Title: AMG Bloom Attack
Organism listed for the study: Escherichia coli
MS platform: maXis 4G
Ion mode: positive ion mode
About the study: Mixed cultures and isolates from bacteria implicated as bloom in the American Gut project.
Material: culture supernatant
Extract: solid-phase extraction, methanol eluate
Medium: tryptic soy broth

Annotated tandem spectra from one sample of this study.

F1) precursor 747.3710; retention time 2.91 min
86.096 245 C5H12N+
116.070 91 C5H10NO2+
120.081 66 C8H10N+
136.076 125 C8H10NO+
183.148 94 C10H19N2O+
211.146 54 C16H19+
215.139 47 C10H19N2O3+
229.154 52 C11H21N2O3+
231.113 71 C13H15N2O2+
233.128 999 C13H17N2O2+
234.132 145
261.124 382
262.128 47
263.137 72
279.132 109
360.193 86
372.192 41
376.186 826
377.189 192
378.193 41
469.245 313
470.247 53
489.272 50
604.315 159
605.321 85
632.305 257 C34H42N5O7+
633.307 74
747.377 55 C39H51N6O9+ precursor
Likely formula C39H50N6O9 ([M+H]+, ion C39H51N6O9+).
Candidates for C39H50N6O9 [M+H]+, with the chance of each: CC(C)CC(NC(=O)C(Cc1ccccc1)NC(=O)C1CCC(=O)N1)C(=O)N1CCCC1C(=O)NC(Cc1ccc(O)cc1)C(=O)N1CCCC1C(=O)O (in silico), p=0.18 | other, p=0.82

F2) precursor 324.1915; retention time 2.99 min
84.039 12
86.099 19
97.059 13
109.077 14 C6H9N2+
121.074 29 C7H9N2+
122.057 11
123.090 17 C7H11N2+
124.078 11
135.091 19 C8H11N2+
137.070 84 C7H9N2O+
144.078 10
149.072 17
150.081 44
151.085 15
151.123 109 C9H15N2+
167.115 42
178.074 66
179.118 276 C10H15N2O+
180.119 41
181.141 10
185.161 11
207.112 179 C11H15N2O2+
208.112 19
225.122 11 C11H17N2O3+
244.132 18 C15H18NO2+
269.076 14
278.187 18 C15H24N3O2+
324.191 999 C16H26N3O4+ precursor
Likely formula C16H25N3O4 ([M+H]+, ion C16H26N3O4+). Likely class: Carboxylic acids and derivatives.

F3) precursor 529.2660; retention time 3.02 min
84.045 20
116.073 31
130.065 339 C9H8N+
131.066 35
182.092 28
183.146 29
209.109 28
227.119 895 C14H15N2O+
228.123 119
229.156 228
255.112 999 C15H15N2O2+
256.115 140
257.121 23
283.108 647
284.110 84
380.163 159
381.164 42
511.254 32
The ion is C27H37N4O7+. Another ion of the same compound would help confirm this.

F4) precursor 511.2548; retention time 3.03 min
86.098 42 C5H12N+
116.069 53 C5H10NO2+
120.083 38
130.064 474 C9H8N+
131.069 90
136.075 70 C8H10NO+
170.098 45
183.152 37
209.111 31
219.140 36
225.125 36
227.118 999 C14H15N2O+
227.261 34
228.118 139 C6H18N3O6+
229.154 305 C11H21N2O3+
237.104 31
244.132 39
245.113 58 C10H17N2O5+
251.062 37
255.112 887 C15H15N2O2+
256.116 236
283.108 388 C16H15N2O3+
284.113 80
380.162 50
383.229 33
399.198 33
509.228 34
509.281 32
Likely formula C27H34N4O6 ([M+H]+, ion C27H35N4O6+).

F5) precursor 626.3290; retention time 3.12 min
116.070 101 C5H10NO2+
132.054 38
160.050 86 C8H6N3O+
178.061 673 C8H8N3O2+
179.063 58
183.150 366 C10H19N2O+
184.153 43
188.046 121 C9H6N3O2+
206.056 596 C9H8N3O3+
207.058 54
211.144 565 C11H19N2O2+
212.148 46
217.070 29
229.153 63 C11H21N2O3+
255.125 28
273.135 999
274.135 190
301.131 467
302.131 117
326.208 704
327.210 113
398.182 707 C20H24N5O4+
399.181 138 C23H27O6+
483.270 23
511.269 136
512.268 47
623.034 76
Likely formula C31H43N7O7 ([M+H]+, ion C31H44N7O7+).

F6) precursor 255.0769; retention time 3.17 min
96.009 103 C4H2NO2+
123.080 99
124.064 145
130.058 145
137.095 198
140.048 84 C10H6N+
145.063 153 C10H9O+
152.083 80
154.065 477 C11H8N+
155.063 210
161.941 69
180.071 111
181.076 999 C12H9N2+
182.078 107
191.064 99
194.105 99
194.993 84
207.030 84
209.041 95
209.072 244 C13H9N2O+
210.070 103
223.082 92
227.081 797 C13H11N2O2+
228.081 332
237.065 160 C14H9N2O2+
238.077 80
253.098 103
255.076 953 C14H11N2O3+ precursor
Likely formula C14H10N2O3 ([M+H]+, ion C14H11N2O3+).
Candidates for C14H10N2O3 [M+H]+, with the chance of each: 9H-Pyrido(3,4-b)indole-3-carboxylic acid, 1-acetyl-, CC(=O)c1nc(C(=O)O)cc2c1[nH]c1ccccc12, p=0.15 | O=C(O)c1cc2c([nH]c3ccccc32)c(C=CO)n1 (in silico), p=0.10 | other, p=0.75

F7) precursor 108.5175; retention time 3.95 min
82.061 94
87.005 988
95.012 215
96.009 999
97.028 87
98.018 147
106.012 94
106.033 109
No confident match or formula.

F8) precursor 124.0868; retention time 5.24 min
79.053 23
83.060 99 C4H7N2+
84.961 22
96.054 35 C4H6N3+
120.982 42
124.086 999 C6H10N3+ precursor
The ion is C6H10N3+.

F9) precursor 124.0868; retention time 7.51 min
83.060 123 C4H7N2+
83.082 20
92.927 9
95.052 14
106.071 16
107.061 12 C6H7N2+
124.087 999 C6H10N3+ precursor
The ion is C6H10N3+.

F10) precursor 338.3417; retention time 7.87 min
81.071 55 C6H9+
83.085 89 C6H11+
85.099 39
93.069 35 C7H9+
95.085 61 C7H11+
97.101 105 C7H13+
100.074 53 C5H10NO+
109.101 93 C8H13+
111.117 91 C8H15+
114.089 71 C6H12NO+
121.100 37 C9H13+
123.117 122 C9H15+
128.107 50 C7H14NO+
135.114 53
137.133 82 C10H17+
142.120 50
149.131 69 C11H17+
156.138 34 C9H18NO+
170.153 53 C10H20NO+
184.173 58
198.182 40
240.232 38 C15H30NO+
254.242 46
303.304 195 C22H39+
304.303 46
321.317 291 C22H41O+
322.320 72
338.342 999 C22H44NO+ precursor
Likely formula C22H43NO ([M+H]+, ion C22H44NO+).

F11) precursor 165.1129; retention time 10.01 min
83.061 145 C4H7N2+
84.045 43
85.059 47
107.060 201 C6H7N2+
108.055 36 C5H6N3+
109.074 36
116.946 45
120.077 36
123.073 91
124.086 701 C6H10N3+
125.067 43
125.086 79
126.090 43
134.962 38
136.083 45
140.985 52
148.087 465 C8H10N3+
149.081 217 C7H9N4+
152.056 30
163.090 36
165.114 999 C8H13N4+ precursor
The ion is C8H13N4+.
